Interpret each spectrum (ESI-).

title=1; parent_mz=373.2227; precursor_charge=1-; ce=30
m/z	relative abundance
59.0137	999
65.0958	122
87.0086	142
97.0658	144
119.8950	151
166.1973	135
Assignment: The ion is C19H33O7-. RT 13.4 min.
Assigned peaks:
- 59.0137 C2H3O2-
- 87.0086 C3H3O3-
- 97.0658 C6H9O-

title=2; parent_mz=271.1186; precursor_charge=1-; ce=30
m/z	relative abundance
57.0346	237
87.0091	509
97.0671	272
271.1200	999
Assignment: The ion is C13H19O6-. RT 13.5 min.
Assigned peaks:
- 57.0346 C3H5O-
- 87.0091 C3H3O3-
- 271.1200 precursor

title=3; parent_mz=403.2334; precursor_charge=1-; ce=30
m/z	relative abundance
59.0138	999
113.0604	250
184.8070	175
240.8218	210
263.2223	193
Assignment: The ion is C20H35O8-. RT 13.4 min.
Assigned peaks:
- 59.0138 C2H3O2-
- 113.0604 C6H9O2-
- 263.2223 C14H31O4-

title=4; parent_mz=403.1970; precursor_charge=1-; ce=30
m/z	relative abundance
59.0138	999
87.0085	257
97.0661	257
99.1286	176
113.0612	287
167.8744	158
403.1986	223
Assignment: The ion is C19H31O9-. RT 13.5 min.
Assigned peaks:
- 59.0138 C2H3O2-
- 87.0085 C3H3O3-
- 97.0661 C6H9O-
- 113.0612 C6H9O2-
- 403.1986 precursor

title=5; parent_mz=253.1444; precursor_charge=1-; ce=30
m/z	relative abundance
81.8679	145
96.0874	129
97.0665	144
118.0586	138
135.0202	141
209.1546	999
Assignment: Ion C14H21O4-, likely [M-H]- of C14H22O4; structure open. RT 13.4 min.
Ranked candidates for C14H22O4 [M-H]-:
- C=C1C(=O)OC(CCCCCCCC)C1C(=O)O: 29%
- 4-methyl-2-octyl-5-oxo-2H-furan-3-carboxylic acid, CCCCCCCCC1OC(=O)C(C)=C1C(=O)O: 4%
- not listed: 67%
Assigned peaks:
- 97.0665 C6H9O-
- 209.1546 C13H21O2-

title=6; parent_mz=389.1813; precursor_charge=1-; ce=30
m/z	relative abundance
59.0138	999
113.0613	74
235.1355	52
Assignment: The ion is C18H29O9-. RT 13.4 min.
Assigned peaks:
- 59.0138 C2H3O2-
- 113.0613 C6H9O2-

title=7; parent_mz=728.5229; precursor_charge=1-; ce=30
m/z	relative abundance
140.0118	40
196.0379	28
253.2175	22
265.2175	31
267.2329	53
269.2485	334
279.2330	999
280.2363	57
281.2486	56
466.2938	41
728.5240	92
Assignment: Lipid: PE 17:0_18:2 (C40H76NO8P, [M-H]-). RT 13.4 min.
Assigned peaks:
- 140.0118 C2H7NO4P-
- 267.2329 C17H31O2-
- 269.2485 C17H33O2-
- 279.2330 C18H31O2-
- 281.2486 C18H33O2-
- 466.2938 C22H45NO7P-
- 728.5240 precursor

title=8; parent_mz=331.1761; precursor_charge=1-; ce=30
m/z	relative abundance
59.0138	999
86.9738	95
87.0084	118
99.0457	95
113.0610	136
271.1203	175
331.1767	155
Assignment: The ion is C16H27O7-. RT 13.4 min.
Assigned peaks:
- 59.0138 C2H3O2-
- 87.0084 C3H3O3-
- 99.0457 C5H7O2-
- 113.0610 C6H9O2-
- 331.1767 precursor

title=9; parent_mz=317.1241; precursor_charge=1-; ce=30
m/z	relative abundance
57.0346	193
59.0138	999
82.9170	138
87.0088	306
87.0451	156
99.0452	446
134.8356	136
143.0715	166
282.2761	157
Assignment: The ion is C14H21O8-. RT 13.4 min.
Assigned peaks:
- 57.0346 C3H5O-
- 59.0138 C2H3O2-
- 87.0088 C3H3O3-
- 87.0451 C4H7O2-
- 99.0452 C5H7O2-
- 143.0715 C7H11O3-

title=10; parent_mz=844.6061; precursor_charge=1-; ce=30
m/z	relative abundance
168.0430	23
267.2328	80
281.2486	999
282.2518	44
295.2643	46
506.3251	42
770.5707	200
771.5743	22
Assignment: [M+CH3COO]- of PC 18:1_18:1, C44H84NO8P (rule-based lipid annotation). Double-bond positions are not determined. RT 13.4 min.
Assigned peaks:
- 267.2328 C17H31O2-
- 281.2486 C18H33O2-
- 295.2643 C19H35O2-
- 506.3251 C25H49NO7P-
- 770.5707 C43H81NO8P-

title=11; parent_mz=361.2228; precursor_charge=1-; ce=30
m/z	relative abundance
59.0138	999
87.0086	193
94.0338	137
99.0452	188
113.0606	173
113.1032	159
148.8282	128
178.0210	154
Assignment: The ion is C18H33O7-. RT 13.5 min.
Assigned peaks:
- 59.0138 C2H3O2-
- 87.0086 C3H3O3-
- 99.0452 C5H7O2-
- 113.0606 C6H9O2-

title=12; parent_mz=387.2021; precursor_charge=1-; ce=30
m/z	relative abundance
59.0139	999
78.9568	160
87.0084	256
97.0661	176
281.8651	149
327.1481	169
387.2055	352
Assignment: The ion is C19H31O8-. RT 13.4 min.
Assigned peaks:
- 59.0139 C2H3O2-
- 87.0084 C3H3O3-
- 97.0661 C6H9O-
- 387.2055 precursor

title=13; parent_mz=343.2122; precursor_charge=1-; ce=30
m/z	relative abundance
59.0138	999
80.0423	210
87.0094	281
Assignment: The ion is C18H31O6-. RT 13.4 min.
Assigned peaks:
- 59.0138 C2H3O2-
- 87.0094 C3H3O3-

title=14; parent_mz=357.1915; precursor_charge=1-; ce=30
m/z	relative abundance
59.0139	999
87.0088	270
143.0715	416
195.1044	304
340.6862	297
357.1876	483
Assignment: The ion is C18H29O7-. RT 13.4 min.
Assigned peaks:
- 59.0139 C2H3O2-
- 87.0088 C3H3O3-
- 143.0715 C7H11O3-
- 357.1876 precursor

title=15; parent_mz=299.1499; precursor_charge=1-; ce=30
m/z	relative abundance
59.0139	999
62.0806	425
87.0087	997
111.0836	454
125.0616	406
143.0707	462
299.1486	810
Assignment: The ion is C15H23O6-. RT 13.5 min.
Assigned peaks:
- 59.0139 C2H3O2-
- 87.0087 C3H3O3-
- 125.0616 C7H9O2-
- 143.0707 C7H11O3-
- 299.1486 precursor

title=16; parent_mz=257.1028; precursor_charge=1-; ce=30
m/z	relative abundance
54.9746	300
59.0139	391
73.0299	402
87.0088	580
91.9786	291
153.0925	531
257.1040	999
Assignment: The ion is C12H17O6-. RT 13.4 min.
Assigned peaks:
- 59.0139 C2H3O2-
- 73.0299 C3H5O2-
- 87.0088 C3H3O3-
- 153.0925 C9H13O2-
- 257.1040 precursor

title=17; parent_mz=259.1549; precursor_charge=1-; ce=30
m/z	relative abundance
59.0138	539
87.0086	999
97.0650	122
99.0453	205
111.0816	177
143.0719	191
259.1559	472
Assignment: The ion is C13H23O5-. RT 13.5 min.
Assigned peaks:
- 59.0138 C2H3O2-
- 87.0086 C3H3O3-
- 97.0650 C6H9O-
- 99.0453 C5H7O2-
- 111.0816 C7H11O-
- 143.0719 C7H11O3-
- 259.1559 precursor

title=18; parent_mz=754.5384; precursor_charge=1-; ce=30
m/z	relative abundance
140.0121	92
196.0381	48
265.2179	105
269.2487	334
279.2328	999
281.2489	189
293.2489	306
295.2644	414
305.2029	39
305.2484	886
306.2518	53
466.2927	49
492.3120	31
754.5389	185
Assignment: PE 37:3, C42H78NO8P, [M-H]-; phosphatidylethanolamine by its class-specific fragments. RT 13.4 min.
Assigned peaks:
- 140.0121 C2H7NO4P-
- 196.0381 C5H11NO5P-
- 265.2179 C17H29O2-
- 269.2487 C17H33O2-
- 279.2328 C18H31O2-
- 281.2489 C18H33O2-
- 293.2489 C19H33O2-
- 295.2644 C19H35O2-
- 305.2484 C20H33O2-
- 466.2927 C22H45NO7P-
- 754.5389 precursor

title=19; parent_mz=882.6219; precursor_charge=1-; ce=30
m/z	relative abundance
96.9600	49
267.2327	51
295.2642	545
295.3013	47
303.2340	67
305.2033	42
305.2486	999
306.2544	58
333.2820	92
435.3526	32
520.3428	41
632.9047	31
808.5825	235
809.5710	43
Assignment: Fragments are those of a phosphatidylcholine. Mass fits PC 19:1_20:3, C47H86NO8P, as [M+CH3COO]-. RT 13.4 min.
Assigned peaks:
- 267.2327 C17H31O2-
- 295.2642 C19H35O2-
- 295.3013 C20H39O-
- 305.2486 C20H33O2-
- 809.5710 C46H82O9P-

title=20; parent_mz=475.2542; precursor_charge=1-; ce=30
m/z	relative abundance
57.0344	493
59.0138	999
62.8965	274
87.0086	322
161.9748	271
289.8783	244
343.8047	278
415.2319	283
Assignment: The ion is C23H39O10-. RT 13.4 min.
Assigned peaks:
- 57.0344 C3H5O-
- 59.0138 C2H3O2-
- 87.0086 C3H3O3-

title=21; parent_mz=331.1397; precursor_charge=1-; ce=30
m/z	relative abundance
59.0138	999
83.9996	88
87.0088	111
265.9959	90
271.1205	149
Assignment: The ion is C15H23O8-. RT 13.4 min.
Assigned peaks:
- 59.0138 C2H3O2-
- 87.0088 C3H3O3-

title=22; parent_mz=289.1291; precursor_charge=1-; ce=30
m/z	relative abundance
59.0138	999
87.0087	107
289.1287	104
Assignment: The ion is C13H21O7-. RT 13.5 min.
Assigned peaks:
- 59.0138 C2H3O2-
- 87.0087 C3H3O3-
- 289.1287 precursor

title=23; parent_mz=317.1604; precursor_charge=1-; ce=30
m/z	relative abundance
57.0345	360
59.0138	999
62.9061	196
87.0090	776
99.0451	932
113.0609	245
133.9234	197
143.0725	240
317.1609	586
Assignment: The ion is C15H25O7-. RT 13.4 min.
Assigned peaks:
- 57.0345 C3H5O-
- 59.0138 C2H3O2-
- 87.0090 C3H3O3-
- 99.0451 C5H7O2-
- 113.0609 C6H9O2-
- 317.1609 precursor

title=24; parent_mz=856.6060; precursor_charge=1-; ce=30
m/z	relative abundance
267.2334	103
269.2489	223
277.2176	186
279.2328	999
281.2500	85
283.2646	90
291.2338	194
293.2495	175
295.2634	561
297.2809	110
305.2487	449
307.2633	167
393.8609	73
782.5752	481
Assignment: Ion C47H87NO10P-, likely [M+CH3COO]- of C45H84NO8P; structure open. Class: Glycerophospholipids. RT 13.4 min.
Assigned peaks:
- 267.2334 C17H31O2-
- 269.2489 C17H33O2-
- 277.2176 C18H29O2-
- 279.2328 C18H31O2-
- 283.2646 C18H35O2-
- 291.2338 C19H31O2-
- 293.2495 C19H33O2-
- 295.2634 C19H35O2-
- 305.2487 C20H33O2-
- 307.2633 C20H35O2-

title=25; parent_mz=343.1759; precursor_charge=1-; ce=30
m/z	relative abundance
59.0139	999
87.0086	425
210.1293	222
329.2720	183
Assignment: The ion is C17H27O7-. RT 13.5 min.
Assigned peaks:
- 59.0139 C2H3O2-
- 87.0086 C3H3O3-

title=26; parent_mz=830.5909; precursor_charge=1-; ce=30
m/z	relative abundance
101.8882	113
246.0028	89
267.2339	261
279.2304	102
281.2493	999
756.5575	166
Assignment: Fragments are those of a phosphatidylcholine. Mass fits PC 17:1_18:1, C43H82NO8P, as [M+CH3COO]-. Double-bond positions are not determined. RT 13.4 min.
Assigned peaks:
- 246.0028 C4H9NO9P-
- 281.2493 C18H33O2-

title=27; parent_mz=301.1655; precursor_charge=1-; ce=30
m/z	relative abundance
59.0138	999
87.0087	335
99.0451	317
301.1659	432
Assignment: The ion is C15H25O6-. RT 13.4 min.
Assigned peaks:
- 59.0138 C2H3O2-
- 87.0087 C3H3O3-
- 99.0451 C5H7O2-
- 301.1659 precursor

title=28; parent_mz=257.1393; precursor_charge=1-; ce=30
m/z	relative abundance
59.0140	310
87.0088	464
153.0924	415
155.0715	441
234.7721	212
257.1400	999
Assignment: The ion is C13H21O5-. RT 13.4 min.
Assigned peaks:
- 59.0140 C2H3O2-
- 87.0088 C3H3O3-
- 153.0924 C9H13O2-
- 155.0715 C8H11O3-
- 257.1400 precursor

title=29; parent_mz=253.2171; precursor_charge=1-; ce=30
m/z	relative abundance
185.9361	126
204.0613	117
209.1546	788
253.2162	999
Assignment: The ion is C16H29O2-. May be an in-source fragment. RT 13.5 min.
Assigned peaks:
- 209.1546 C13H21O2-
- 253.2162 precursor

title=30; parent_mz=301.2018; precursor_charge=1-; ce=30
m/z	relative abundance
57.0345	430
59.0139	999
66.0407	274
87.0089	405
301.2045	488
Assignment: The ion is C16H29O5-. RT 13.4 min.
Assigned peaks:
- 57.0345 C3H5O-
- 59.0139 C2H3O2-
- 87.0089 C3H3O3-
- 301.2045 precursor

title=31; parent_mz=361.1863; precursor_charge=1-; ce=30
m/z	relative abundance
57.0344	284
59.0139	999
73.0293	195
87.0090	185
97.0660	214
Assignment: The ion is C17H29O8-. RT 13.4 min.
Assigned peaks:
- 57.0344 C3H5O-
- 59.0139 C2H3O2-
- 73.0293 C3H5O2-
- 87.0090 C3H3O3-
- 97.0660 C6H9O-

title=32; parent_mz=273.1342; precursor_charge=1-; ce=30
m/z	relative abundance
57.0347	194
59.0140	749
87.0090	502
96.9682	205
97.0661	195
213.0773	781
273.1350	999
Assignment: The ion is C13H21O6-. RT 13.4 min.
Assigned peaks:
- 57.0347 C3H5O-
- 59.0140 C2H3O2-
- 87.0090 C3H3O3-
- 97.0661 C6H9O-
- 213.0773 C10H13O5-
- 273.1350 precursor

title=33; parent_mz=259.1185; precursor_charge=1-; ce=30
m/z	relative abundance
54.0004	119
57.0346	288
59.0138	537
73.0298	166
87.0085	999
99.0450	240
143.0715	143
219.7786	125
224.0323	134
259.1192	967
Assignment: The ion is C12H19O6-. RT 13.4 min.
Assigned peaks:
- 57.0346 C3H5O-
- 59.0138 C2H3O2-
- 73.0298 C3H5O2-
- 87.0085 C3H3O3-
- 99.0450 C5H7O2-
- 143.0715 C7H11O3-
- 259.1192 precursor

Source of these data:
Source: Caenorhabditis elegans
Instrument: Thermo Orbitrap ID-X Tribrid
Medium: NGM plates with OP50, 51 mM NaCl
Material: whole worms (day 1 adults)
Time: day 1 adult
Genotype: wild type
Method: negative mode lipidomics, C18
Sample: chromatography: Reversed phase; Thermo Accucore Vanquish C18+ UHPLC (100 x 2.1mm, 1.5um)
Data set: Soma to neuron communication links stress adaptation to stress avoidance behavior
